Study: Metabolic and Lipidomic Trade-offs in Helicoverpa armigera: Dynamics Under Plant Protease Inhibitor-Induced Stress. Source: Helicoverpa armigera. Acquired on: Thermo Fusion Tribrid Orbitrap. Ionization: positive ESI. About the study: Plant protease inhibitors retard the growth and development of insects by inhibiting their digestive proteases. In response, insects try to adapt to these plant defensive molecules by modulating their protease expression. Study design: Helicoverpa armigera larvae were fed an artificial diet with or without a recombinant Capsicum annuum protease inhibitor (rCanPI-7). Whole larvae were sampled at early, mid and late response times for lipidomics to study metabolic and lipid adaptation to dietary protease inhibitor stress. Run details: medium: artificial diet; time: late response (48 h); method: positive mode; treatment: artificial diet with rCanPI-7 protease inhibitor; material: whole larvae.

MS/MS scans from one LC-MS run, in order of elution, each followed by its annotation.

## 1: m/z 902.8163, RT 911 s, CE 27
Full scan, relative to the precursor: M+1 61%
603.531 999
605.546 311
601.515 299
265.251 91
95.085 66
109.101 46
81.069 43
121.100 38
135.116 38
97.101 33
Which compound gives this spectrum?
triacylglycerol; TG 54:3; C57H104O6; [M+NH4]+.
Annotated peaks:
81.069 = C6H9+
95.085 = C7H11+
109.101 = C8H13+
265.251 = C18H33O+
601.515 = C39H69O4+
603.531 = C39H71O4+
605.546 = C39H73O4+

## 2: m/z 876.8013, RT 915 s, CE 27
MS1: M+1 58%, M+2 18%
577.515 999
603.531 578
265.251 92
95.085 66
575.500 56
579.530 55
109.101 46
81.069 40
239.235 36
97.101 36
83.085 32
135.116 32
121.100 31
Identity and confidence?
[M+NH4]+ of TG 52:2, C55H102O6 (rule-based lipid annotation).
Annotated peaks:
95.085 = C7H11+
109.101 = C8H13+
265.251 = C18H33O+
575.500 = C37H67O4+
577.515 = C37H69O4+
579.530 = C37H71O4+
603.531 = C39H71O4+

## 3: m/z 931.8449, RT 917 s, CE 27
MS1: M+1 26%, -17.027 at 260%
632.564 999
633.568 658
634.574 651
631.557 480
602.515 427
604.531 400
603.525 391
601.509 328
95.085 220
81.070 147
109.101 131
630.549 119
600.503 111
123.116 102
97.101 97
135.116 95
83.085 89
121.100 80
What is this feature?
The ion is C58H111N2O6+. Another ion of the same compound would help confirm this.
Annotated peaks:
81.070 = C6H9+
83.085 = C6H11+
95.085 = C7H11+
97.101 = C7H13+
109.101 = C8H13+
121.100 = C9H13+
123.116 = C9H15+
135.116 = C10H15+
601.509 = C34H69N2O6+
603.525 = C34H71N2O6+
631.557 = C36H75N2O6+
633.568 = C40H75NO4+•
634.574 = C40H76NO4+

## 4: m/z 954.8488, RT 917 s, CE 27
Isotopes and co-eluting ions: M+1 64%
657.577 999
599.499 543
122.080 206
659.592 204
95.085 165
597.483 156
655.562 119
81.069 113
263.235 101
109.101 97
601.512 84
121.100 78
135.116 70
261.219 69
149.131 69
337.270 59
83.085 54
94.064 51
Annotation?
The ion is C61H112NO6+. Likely class: Glycerolipids.
Annotated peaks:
81.069 = C6H9+
83.085 = C6H11+
95.085 = C7H11+
109.101 = C8H13+
121.100 = C9H13+
135.116 = C10H15+
149.131 = C11H17+
261.219 = C18H29O+
263.235 = C18H31O+
337.270 = C21H37O3+
597.483 = C39H65O4+
599.499 = C39H67O4+
601.512 = C39H69O4+
655.562 = C43H75O4+
657.577 = C43H77O4+
659.592 = C43H79O4+

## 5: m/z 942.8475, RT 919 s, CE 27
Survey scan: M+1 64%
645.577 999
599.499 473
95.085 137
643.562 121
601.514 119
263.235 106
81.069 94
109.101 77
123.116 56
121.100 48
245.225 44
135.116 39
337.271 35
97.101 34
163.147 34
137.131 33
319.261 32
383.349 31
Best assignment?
Lipid: TG 57:4 (C60H108O6, [M+NH4]+).
Annotated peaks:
81.069 = C6H9+
95.085 = C7H11+
109.101 = C8H13+
121.100 = C9H13+
123.116 = C9H15+
245.225 = C18H29+
263.235 = C18H31O+
599.499 = C39H67O4+
601.514 = C39H69O4+
643.562 = C42H75O4+
645.577 = C42H77O4+

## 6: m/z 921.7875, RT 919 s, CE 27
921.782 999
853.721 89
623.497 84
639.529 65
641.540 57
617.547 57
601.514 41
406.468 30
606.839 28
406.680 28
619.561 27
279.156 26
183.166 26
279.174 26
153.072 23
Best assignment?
Best ion formula, uncertain: C58H106NaO6+.
Annotated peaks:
279.174 = C20H23O+
623.497 = C39H68NaO4+
641.540 = C40H74NaO4+
853.721 = C53H98NaO6+ (C5H8 lost)
921.782 = C58H106NaO6+ (precursor)

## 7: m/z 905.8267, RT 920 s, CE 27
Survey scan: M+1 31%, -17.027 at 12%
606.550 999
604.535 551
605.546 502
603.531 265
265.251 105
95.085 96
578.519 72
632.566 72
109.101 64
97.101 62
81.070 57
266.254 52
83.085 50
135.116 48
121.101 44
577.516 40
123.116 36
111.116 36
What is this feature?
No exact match. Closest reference: TG 52:2 ([M+NH4]+ 876.8015), shifted by +29.0265 (+CH3N). That gives C56H105NO6 ([M+NH4]+). The link is tentative.
Annotated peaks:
95.085 = C7H11+
97.101 = C7H13+
109.101 = C8H13+
111.116 = C8H15+
121.101 = C9H13+
123.116 = C9H15+
135.116 = C10H15+
265.251 = C18H33O+
577.516 = C37H69O4+
603.531 = C39H71O4+

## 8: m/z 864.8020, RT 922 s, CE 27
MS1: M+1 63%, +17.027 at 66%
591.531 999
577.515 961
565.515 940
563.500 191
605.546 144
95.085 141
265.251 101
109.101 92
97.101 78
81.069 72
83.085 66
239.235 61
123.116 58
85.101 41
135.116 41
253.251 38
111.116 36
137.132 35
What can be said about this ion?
Lipid: TG 51:1 (C54H102O6, [M+NH4]+).
Annotated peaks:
81.069 = C6H9+
83.085 = C6H11+
85.101 = C6H13+
95.085 = C7H11+
97.101 = C7H13+
109.101 = C8H13+
123.116 = C9H15+
135.116 = C10H15+
239.235 = C16H31O+
265.251 = C18H33O+
563.500 = C36H67O4+
565.515 = C36H69O4+
577.515 = C37H69O4+
591.531 = C38H71O4+
605.546 = C39H73O4+

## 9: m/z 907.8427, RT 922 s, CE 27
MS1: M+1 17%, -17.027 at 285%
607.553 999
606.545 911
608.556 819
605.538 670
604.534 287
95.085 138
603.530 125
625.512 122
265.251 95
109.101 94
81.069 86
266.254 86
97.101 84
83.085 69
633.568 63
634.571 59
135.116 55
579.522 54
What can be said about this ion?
The ion is C56H111N2O6+. Another ion of the same compound would help confirm this.
Annotated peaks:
81.069 = C6H9+
83.085 = C6H11+
95.085 = C7H11+
97.101 = C7H13+
109.101 = C8H13+
135.116 = C10H15+
265.251 = C18H33O+
603.530 = C34H71N2O6+
606.545 = C38H72NO4+
608.556 = C38H74NO4+
625.512 = C36H69N2O6+
634.571 = C40H76NO4+

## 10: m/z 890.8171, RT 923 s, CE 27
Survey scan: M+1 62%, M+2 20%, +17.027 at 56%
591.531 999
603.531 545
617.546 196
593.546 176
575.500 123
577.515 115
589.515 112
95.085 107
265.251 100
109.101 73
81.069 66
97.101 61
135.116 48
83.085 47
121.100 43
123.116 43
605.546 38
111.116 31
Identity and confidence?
triacylglycerol; TG 53:2; C56H104O6; [M+NH4]+.
Annotated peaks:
81.069 = C6H9+
83.085 = C6H11+
95.085 = C7H11+
97.101 = C7H13+
109.101 = C8H13+
121.100 = C9H13+
123.116 = C9H15+
135.116 = C10H15+
265.251 = C18H33O+
575.500 = C37H67O4+
577.515 = C37H69O4+
589.515 = C38H69O4+
591.531 = C38H71O4+
593.546 = C38H73O4+
603.531 = C39H71O4+
617.546 = C40H73O4+

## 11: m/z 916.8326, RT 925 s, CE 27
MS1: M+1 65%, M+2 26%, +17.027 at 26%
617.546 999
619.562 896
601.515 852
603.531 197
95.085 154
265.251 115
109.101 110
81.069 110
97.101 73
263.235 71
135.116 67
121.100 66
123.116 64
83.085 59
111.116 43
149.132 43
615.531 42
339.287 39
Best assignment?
[M+NH4]+ of TG 55:3, C58H106O6 (rule-based lipid annotation).
Annotated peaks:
81.069 = C6H9+
83.085 = C6H11+
95.085 = C7H11+
97.101 = C7H13+
109.101 = C8H13+
111.116 = C8H15+
121.100 = C9H13+
123.116 = C9H15+
135.116 = C10H15+
149.132 = C11H17+
263.235 = C18H31O+
265.251 = C18H33O+
601.515 = C39H69O4+
603.531 = C39H71O4+
615.531 = C40H71O4+
617.546 = C40H73O4+
619.562 = C40H75O4+

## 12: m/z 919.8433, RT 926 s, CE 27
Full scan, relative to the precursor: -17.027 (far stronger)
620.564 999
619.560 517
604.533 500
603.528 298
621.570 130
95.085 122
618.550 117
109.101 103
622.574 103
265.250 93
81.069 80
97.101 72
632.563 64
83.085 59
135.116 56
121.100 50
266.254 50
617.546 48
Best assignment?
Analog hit: TG 53:2 | [M+NH4]+ | delta +29.0265 | +CH3N. So [M+NH4]+ of C57H107NO6. Treat the relationship as a lead only.
Annotated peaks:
95.085 = C7H11+
97.101 = C7H13+
109.101 = C8H13+
121.100 = C9H13+
135.116 = C10H15+
265.250 = C18H33O+
622.574 = C39H76NO4+

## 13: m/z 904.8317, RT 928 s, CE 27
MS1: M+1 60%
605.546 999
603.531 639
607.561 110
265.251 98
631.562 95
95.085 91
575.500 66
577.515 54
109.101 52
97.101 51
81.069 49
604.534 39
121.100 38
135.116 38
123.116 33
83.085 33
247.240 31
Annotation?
[M+NH4]+ of TG 54:2, C57H106O6 (rule-based lipid annotation).
Annotated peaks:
81.069 = C6H9+
95.085 = C7H11+
97.101 = C7H13+
109.101 = C8H13+
265.251 = C18H33O+
575.500 = C37H67O4+
577.515 = C37H69O4+
603.531 = C39H71O4+
605.546 = C39H73O4+
607.561 = C39H75O4+
631.562 = C41H75O4+

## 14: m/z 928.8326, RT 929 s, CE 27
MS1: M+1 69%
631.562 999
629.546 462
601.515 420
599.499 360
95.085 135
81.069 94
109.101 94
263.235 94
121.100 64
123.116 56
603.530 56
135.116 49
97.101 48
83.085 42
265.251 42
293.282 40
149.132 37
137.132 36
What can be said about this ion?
[M+NH4]+ of TG 56:4, C59H106O6 (rule-based lipid annotation). Sum composition; the individual chains are not resolved.
Annotated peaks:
81.069 = C6H9+
83.085 = C6H11+
95.085 = C7H11+
97.101 = C7H13+
109.101 = C8H13+
121.100 = C9H13+
123.116 = C9H15+
135.116 = C10H15+
263.235 = C18H31O+
265.251 = C18H33O+
293.282 = C20H37O+
599.499 = C39H67O4+
601.515 = C39H69O4+
603.530 = C39H71O4+
629.546 = C41H73O4+
631.562 = C41H75O4+

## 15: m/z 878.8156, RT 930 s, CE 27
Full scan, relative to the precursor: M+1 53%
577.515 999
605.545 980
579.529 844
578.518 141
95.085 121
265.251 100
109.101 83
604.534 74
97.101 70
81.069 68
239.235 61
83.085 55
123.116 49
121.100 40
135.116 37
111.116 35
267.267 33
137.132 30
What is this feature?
Level 3: TG 52:1 | C55H104O6 | [M+NH4]+.
Annotated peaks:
81.069 = C6H9+
83.085 = C6H11+
95.085 = C7H11+
97.101 = C7H13+
109.101 = C8H13+
123.116 = C9H15+
239.235 = C16H31O+
265.251 = C18H33O+
577.515 = C37H69O4+
579.529 = C37H71O4+
605.545 = C39H73O4+

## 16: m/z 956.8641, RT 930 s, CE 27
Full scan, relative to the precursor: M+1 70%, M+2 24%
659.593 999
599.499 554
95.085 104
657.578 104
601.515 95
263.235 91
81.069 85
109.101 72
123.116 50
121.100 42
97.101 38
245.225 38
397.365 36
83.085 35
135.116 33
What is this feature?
Lipid: TG 58:4 (C61H110O6, [M+NH4]+).
Annotated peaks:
81.069 = C6H9+
95.085 = C7H11+
109.101 = C8H13+
121.100 = C9H13+
123.116 = C9H15+
263.235 = C18H31O+
599.499 = C39H67O4+
601.515 = C39H69O4+
657.578 = C43H77O4+
659.593 = C43H79O4+

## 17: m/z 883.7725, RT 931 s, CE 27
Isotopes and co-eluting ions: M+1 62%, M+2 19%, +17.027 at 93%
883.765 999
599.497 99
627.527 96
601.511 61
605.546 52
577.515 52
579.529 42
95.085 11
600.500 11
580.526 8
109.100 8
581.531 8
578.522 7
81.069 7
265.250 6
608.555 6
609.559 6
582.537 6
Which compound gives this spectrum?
C55H104NaO6+; most likely C55H104O6 as [M+Na]+. No structure assigned. Likely class: Glycerolipids.
Annotated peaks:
81.069 = C6H9+
95.085 = C7H11+
109.100 = C8H13+
599.497 = C37H68NaO4+
601.511 = C37H70NaO4+
627.527 = C39H72NaO4+
883.765 = C55H104NaO6+ (precursor)

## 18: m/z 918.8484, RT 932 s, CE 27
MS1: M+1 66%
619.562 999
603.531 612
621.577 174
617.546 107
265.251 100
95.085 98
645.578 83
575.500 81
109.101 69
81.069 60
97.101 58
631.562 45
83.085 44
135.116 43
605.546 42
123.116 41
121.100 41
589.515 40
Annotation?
[M+NH4]+ of TG 55:2, C58H108O6 (rule-based lipid annotation).
Annotated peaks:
81.069 = C6H9+
83.085 = C6H11+
95.085 = C7H11+
97.101 = C7H13+
109.101 = C8H13+
121.100 = C9H13+
123.116 = C9H15+
135.116 = C10H15+
265.251 = C18H33O+
575.500 = C37H67O4+
589.515 = C38H69O4+
603.531 = C39H71O4+
605.546 = C39H73O4+
617.546 = C40H73O4+
619.562 = C40H75O4+
621.577 = C40H77O4+
631.562 = C41H75O4+
645.578 = C42H77O4+

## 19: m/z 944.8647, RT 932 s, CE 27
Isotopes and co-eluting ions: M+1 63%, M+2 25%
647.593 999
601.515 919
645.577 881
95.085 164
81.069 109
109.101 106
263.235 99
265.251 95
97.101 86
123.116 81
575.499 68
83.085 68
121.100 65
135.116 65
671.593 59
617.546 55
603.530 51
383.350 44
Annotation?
Lipid: TG 57:3 (C60H110O6, [M+NH4]+).
Annotated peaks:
81.069 = C6H9+
83.085 = C6H11+
95.085 = C7H11+
97.101 = C7H13+
109.101 = C8H13+
121.100 = C9H13+
123.116 = C9H15+
135.116 = C10H15+
263.235 = C18H31O+
265.251 = C18H33O+
383.350 = C24H47O3+
575.499 = C37H67O4+
601.515 = C39H69O4+
603.530 = C39H71O4+
617.546 = C40H73O4+
645.577 = C42H77O4+
647.593 = C42H79O4+
671.593 = C44H79O4+

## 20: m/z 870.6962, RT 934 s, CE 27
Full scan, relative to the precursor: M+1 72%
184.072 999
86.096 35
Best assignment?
C50H97NO8P+; most likely C50H96NO8P as [M+H]+. No structure assigned. Likely class: Glycerophospholipids.
Annotated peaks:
184.072 = C5H15NO4P+
